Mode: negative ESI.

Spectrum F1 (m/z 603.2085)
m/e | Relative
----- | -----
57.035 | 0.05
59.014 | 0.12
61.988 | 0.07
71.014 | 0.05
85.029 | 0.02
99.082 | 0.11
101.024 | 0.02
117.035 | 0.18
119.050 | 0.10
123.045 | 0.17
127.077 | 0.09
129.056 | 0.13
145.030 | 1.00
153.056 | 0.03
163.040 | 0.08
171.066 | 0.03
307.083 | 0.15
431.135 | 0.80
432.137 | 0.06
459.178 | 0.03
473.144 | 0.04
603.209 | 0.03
Likely formula C30H36O13 ([M-H]-, ion C30H35O13-). Confidence 0.99. Collision energy 27.5.
Fragment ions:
603.209 = C30H35O13- precursor
307.083 = C15H15O7-
163.040 = C9H7O3-
145.030 = C9H5O2-
129.056 = C6H9O3-
127.077 = C7H11O2-
123.045 = C7H7O2-
119.050 = C8H7O-
117.035 = C8H5O-
99.082 = C6H11O-
71.014 = C3H3O2-
59.014 = C2H3O2-
57.035 = C3H5O-

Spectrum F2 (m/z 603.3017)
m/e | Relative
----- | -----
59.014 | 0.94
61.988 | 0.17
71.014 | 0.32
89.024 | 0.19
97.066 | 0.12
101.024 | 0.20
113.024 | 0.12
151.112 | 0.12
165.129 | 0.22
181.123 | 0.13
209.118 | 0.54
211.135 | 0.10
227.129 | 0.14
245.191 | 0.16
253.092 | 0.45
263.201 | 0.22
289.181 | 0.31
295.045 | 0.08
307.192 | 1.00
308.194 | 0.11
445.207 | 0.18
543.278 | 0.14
Ion formula C29H47O13-; adduct and structure open. Confidence 0.96. Collision energy 27.5.
Fragment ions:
307.192 = C18H27O4-
227.129 = C12H19O4-
211.135 = C12H19O3-
181.123 = C11H17O2-
165.129 = C11H17O-
113.024 = C5H5O3-
101.024 = C4H5O3-
97.066 = C6H9O-
89.024 = C3H5O3-
71.014 = C3H3O2-
59.014 = C2H3O2-

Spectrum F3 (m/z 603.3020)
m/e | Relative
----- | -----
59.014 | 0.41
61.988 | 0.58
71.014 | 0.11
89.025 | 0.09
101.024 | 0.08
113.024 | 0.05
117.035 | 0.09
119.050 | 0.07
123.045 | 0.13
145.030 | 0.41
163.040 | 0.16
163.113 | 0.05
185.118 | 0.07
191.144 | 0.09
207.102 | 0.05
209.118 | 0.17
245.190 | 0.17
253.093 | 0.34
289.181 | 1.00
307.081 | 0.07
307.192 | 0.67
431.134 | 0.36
Ion formula C29H47O13-; adduct and structure open. Confidence 0.95. Collision energy 27.5.
Fragment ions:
307.192 = C18H27O4-
289.181 = C18H25O3-
191.144 = C13H19O-
185.118 = C10H17O3-
163.113 = C11H15O-
163.040 = C9H7O3-
145.030 = C9H5O2-
123.045 = C7H7O2-
119.050 = C8H7O-
117.035 = C8H5O-
113.024 = C5H5O3-
101.024 = C4H5O3-
89.025 = C3H5O3-
71.014 = C3H3O2-
59.014 = C2H3O2-

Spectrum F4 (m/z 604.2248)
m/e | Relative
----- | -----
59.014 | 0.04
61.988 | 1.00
Precursor ion composition C26H38NO15-; no structure assigned. Collision energy 27.5.

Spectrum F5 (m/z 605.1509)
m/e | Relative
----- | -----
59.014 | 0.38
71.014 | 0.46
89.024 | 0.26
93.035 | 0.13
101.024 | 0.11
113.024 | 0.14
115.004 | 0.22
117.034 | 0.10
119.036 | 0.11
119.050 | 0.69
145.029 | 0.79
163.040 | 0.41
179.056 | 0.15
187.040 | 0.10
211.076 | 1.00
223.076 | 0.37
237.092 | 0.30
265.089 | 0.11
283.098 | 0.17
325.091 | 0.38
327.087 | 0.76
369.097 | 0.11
Likely formula C28H30O15 ([M-H]-, ion C28H29O15-). Confidence 0.96. Collision energy 27.5.
Fragment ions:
283.098 = C17H15O4-
237.092 = C16H13O2-
223.076 = C15H11O2-
211.076 = C14H11O2-
187.040 = C11H7O3-
179.056 = C6H11O6-
163.040 = C9H7O3-
145.029 = C9H5O2-
119.050 = C8H7O-
119.036 = C4H7O4-
117.034 = C8H5O-
115.004 = C4H3O4-
113.024 = C5H5O3-
101.024 = C4H5O3-
93.035 = C6H5O-
89.024 = C3H5O3-
71.014 = C3H3O2-
59.014 = C2H3O2-

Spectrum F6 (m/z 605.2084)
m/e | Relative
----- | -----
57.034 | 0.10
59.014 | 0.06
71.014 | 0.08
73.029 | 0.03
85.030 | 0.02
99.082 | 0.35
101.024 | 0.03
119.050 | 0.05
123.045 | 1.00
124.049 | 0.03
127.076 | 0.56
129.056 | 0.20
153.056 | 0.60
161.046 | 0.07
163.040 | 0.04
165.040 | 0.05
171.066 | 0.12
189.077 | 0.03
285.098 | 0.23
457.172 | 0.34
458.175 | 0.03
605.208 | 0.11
Likely formula C26H38O16 ([M-H]-, ion C26H37O16-). Confidence 1.00. Collision energy 27.5.
Fragment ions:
605.208 = C26H37O16- precursor
457.172 = C21H29O11-
171.066 = C8H11O4-
165.040 = C5H9O6-
161.046 = C6H9O5-
153.056 = C8H9O3-
129.056 = C6H9O3-
127.076 = C7H11O2-
123.045 = C7H7O2-
119.050 = C8H7O-
99.082 = C6H11O-
71.014 = C3H3O2-
59.014 = C2H3O2-
57.034 = C3H5O-

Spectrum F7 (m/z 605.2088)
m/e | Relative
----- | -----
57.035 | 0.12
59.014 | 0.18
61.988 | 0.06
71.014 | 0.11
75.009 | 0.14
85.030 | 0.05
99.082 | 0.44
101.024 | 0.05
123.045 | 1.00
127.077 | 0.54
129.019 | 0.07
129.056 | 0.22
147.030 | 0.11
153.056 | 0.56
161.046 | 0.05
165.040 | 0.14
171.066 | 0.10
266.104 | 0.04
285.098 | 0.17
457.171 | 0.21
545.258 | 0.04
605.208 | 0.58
Likely formula C26H38O16 ([M-H]-, ion C26H37O16-). Confidence 0.99. Collision energy 27.5.
Fragment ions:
605.208 = C26H37O16- precursor
285.098 = C13H17O7-
171.066 = C8H11O4-
165.040 = C5H9O6-
161.046 = C6H9O5-
153.056 = C8H9O3-
147.030 = C5H7O5-
129.056 = C6H9O3-
129.019 = C5H5O4-
127.077 = C7H11O2-
123.045 = C7H7O2-
101.024 = C4H5O3-
99.082 = C6H11O-
85.030 = C4H5O2-
75.009 = C2H3O3-
71.014 = C3H3O2-
59.014 = C2H3O2-
57.035 = C3H5O-

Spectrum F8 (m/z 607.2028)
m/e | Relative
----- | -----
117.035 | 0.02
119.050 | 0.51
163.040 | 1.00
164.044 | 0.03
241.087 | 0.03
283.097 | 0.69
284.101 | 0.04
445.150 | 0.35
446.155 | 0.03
Likely formula C29H36O14 ([M-H]-, ion C29H35O14-). Likely class: Cinnamic acids and derivatives. Confidence 1.00. Collision energy 27.5.
Fragment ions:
163.040 = C9H7O3-
119.050 = C8H7O-

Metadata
Study organism: Bletilla striata
Acquired on: Q Exactive
Dataset: Reference metabolome of Bletilla striata, several tissues, redundant spectra removed
